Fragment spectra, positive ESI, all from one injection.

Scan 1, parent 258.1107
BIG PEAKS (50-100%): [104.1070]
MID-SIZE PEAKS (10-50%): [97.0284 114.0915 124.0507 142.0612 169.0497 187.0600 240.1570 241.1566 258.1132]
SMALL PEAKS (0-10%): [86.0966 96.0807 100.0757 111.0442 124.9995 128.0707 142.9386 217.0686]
The ion is C8H21NO6P+. tR 38 s.
Fragment ions: 86.0966 = C5H12N+; 96.0807 = C6H10N+; 97.0284 = C5H5O2+; 100.0757 = C5H10NO+; 104.1070 = C5H14NO+; 111.0442 = C6H7O2+; 114.0915 = C6H12NO+; 124.9995 = C2H6O4P+; 128.0707 = C6H10NO2+; 258.1132 = C8H21NO6P+ precursor

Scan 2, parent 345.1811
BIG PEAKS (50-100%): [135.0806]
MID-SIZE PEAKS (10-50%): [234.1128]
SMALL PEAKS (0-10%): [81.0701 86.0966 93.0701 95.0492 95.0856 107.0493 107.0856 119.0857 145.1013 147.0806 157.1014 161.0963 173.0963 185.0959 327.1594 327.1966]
The ion is C19H25N2O4+. tR 494 s.
Fragment ions: 107.0493 = C7H7O+; 135.0806 = C9H11O+; 173.0963 = C12H13O+; 234.1128 = C13H16NO3+

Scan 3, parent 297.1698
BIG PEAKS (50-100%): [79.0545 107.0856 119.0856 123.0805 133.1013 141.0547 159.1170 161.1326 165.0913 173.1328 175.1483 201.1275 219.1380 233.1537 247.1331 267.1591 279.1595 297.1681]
No confident match or formula. tR 460 s.

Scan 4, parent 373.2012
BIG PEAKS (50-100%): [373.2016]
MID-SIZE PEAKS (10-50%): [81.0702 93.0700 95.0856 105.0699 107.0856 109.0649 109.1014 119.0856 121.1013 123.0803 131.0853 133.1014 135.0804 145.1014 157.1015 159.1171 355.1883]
The ion is C22H29O5+. tR 561 s.
Fragment ions: 81.0702 = C6H9+; 93.0700 = C7H9+; 95.0856 = C7H11+; 105.0699 = C8H9+; 107.0856 = C8H11+; 109.0649 = C7H9O+; 109.1014 = C8H13+; 119.0856 = C9H11+; 121.1013 = C9H13+; 123.0803 = C8H11O+; 131.0853 = C10H11+; 133.1014 = C10H13+; 135.0804 = C9H11O+; 145.1014 = C11H13+; 157.1015 = C12H13+; 159.1171 = C12H15+; 373.2016 = C22H29O5+ precursor

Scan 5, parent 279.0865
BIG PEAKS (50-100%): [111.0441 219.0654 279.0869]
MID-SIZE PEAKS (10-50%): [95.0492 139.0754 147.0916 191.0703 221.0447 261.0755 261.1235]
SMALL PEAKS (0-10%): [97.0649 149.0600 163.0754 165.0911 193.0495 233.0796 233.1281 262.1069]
Best ion formula, uncertain: C14H15O6+. tR 182 s.
Fragment ions: 95.0492 = C6H7O+; 97.0649 = C6H9O+; 111.0441 = C6H7O2+; 139.0754 = C8H11O2+; 149.0600 = C9H9O2+; 163.0754 = C10H11O2+; 165.0911 = C10H13O2+; 191.0703 = C11H11O3+ loss of C3H4O3; 193.0495 = C10H9O4+ loss of C4H6O2; 219.0654 = C12H11O4+ loss of C2H4O2; 221.0447 = C11H9O5+ loss of C3H6O; 261.0755 = C14H13O5+ loss of H2O; 279.0869 = C14H15O6+ precursor

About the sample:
Source given for the study: environmental samples
Mass spectrometer: Q Exactive
Study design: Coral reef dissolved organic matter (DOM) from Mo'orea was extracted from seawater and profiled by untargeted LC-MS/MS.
Setting: coral reef, Mo'orea
Method: Q Exactive LC-MS/MS, PPL extract
Material: seawater DOM (PPL extract)
Study: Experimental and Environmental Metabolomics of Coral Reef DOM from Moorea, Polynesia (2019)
